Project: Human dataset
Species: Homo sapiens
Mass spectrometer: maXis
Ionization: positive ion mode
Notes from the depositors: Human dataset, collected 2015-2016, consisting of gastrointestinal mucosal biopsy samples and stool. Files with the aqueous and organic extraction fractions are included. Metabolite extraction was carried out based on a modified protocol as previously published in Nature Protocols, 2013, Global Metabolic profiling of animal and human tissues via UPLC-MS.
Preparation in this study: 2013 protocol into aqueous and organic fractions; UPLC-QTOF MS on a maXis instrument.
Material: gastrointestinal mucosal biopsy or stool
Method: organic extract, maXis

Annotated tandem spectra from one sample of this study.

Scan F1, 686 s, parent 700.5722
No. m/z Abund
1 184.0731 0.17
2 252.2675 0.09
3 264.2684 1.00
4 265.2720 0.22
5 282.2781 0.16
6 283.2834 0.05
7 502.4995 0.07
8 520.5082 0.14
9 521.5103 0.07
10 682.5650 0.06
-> HexCer 18:1;O2/16:0, C40H77NO8, [M+H]+; hexosylceramide by its class-specific fragments. Double-bond positions are not determined.
Peak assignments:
- 252.2675 C17H34N+
- 264.2684 C18H34N+
- 282.2781 C18H36NO+
- 502.4995 C34H64NO+
- 520.5082 C34H66NO2+
- 682.5650 C40H76NO7+ (H2O lost)

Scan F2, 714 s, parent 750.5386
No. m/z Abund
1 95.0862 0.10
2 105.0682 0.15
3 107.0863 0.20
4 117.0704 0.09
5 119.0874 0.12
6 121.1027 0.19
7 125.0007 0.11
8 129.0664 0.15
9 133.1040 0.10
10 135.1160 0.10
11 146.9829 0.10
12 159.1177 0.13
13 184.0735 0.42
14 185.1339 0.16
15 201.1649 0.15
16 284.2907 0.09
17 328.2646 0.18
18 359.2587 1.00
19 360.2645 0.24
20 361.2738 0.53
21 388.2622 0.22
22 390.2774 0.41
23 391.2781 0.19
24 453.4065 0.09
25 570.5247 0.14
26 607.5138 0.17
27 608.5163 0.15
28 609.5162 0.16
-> Composition C43H77NO7P+; not identified further.
Peak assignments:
- 95.0862 C7H11+
- 105.0682 C8H9+
- 107.0863 C8H11+
- 117.0704 C9H9+
- 125.0007 C2H6O4P+
- 135.1160 C10H15+
- 146.9829 C4H4O4P+
- 328.2646 C22H34NO+
- 361.2738 C23H37O3+
- 453.4065 C32H53O+
- 570.5247 C38H68NO2+
- 608.5163 C37H71NO3P+

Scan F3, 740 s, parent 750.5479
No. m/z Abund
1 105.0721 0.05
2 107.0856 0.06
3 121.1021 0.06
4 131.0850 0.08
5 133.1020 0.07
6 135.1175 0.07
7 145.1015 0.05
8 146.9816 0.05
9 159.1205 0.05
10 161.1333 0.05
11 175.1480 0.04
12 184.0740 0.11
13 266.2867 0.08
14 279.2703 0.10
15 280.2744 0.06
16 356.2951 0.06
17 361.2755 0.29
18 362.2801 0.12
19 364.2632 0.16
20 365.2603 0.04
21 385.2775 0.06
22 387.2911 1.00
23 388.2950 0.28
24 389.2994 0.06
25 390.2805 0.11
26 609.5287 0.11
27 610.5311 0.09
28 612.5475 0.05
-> Composition C43H77NO7P+; not identified further. Class: Glycerophospholipids.
Peak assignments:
- 107.0856 C8H11+
- 121.1021 C9H13+
- 131.0850 C10H11+
- 133.1020 C10H13+
- 135.1175 C10H15+
- 145.1015 C11H13+
- 175.1480 C13H19+
- 356.2951 C24H38NO+
- 364.2632 C25H34NO+
- 610.5311 C37H73NO3P+

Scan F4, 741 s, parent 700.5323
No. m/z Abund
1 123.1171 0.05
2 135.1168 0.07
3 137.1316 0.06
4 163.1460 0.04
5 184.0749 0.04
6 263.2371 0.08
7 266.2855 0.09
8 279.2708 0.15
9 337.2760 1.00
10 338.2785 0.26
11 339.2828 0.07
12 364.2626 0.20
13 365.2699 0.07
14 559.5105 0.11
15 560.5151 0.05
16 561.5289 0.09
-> C39H75NO7P+; most likely C39H74NO7P as [M+H]+. No structure assigned. Class: Glycerophospholipids.
Peak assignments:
- 123.1171 C9H15+
- 135.1168 C10H15+
- 137.1316 C10H17+
- 163.1460 C12H19+
- 184.0749 C12H10NO+
- 263.2371 C18H31O+
- 266.2855 C18H36N+
- 559.5105 C37H67O3+

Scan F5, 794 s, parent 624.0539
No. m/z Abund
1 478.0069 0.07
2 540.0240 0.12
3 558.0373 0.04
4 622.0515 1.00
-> Unassigned.

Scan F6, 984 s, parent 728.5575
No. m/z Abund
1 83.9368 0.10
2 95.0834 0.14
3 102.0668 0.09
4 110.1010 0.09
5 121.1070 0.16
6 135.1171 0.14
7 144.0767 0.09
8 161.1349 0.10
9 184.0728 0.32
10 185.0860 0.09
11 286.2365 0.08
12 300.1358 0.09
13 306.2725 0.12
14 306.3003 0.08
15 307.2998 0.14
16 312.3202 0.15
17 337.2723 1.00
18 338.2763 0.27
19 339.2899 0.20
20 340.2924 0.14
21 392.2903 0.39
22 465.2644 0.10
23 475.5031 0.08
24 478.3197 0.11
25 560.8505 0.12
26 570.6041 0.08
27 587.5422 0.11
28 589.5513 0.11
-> Composition C41H79NO7P+; not identified further. Class: Glycerophospholipids.
Peak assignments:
- 135.1171 C10H15+
- 184.0728 C5H15NO4P+
- 286.2365 C16H32NO3+
- 307.2998 C21H39O+
- 337.2723 C21H37O3+
- 339.2899 C21H39O3+
- 587.5422 C39H71O3+
- 589.5513 C39H73O3+
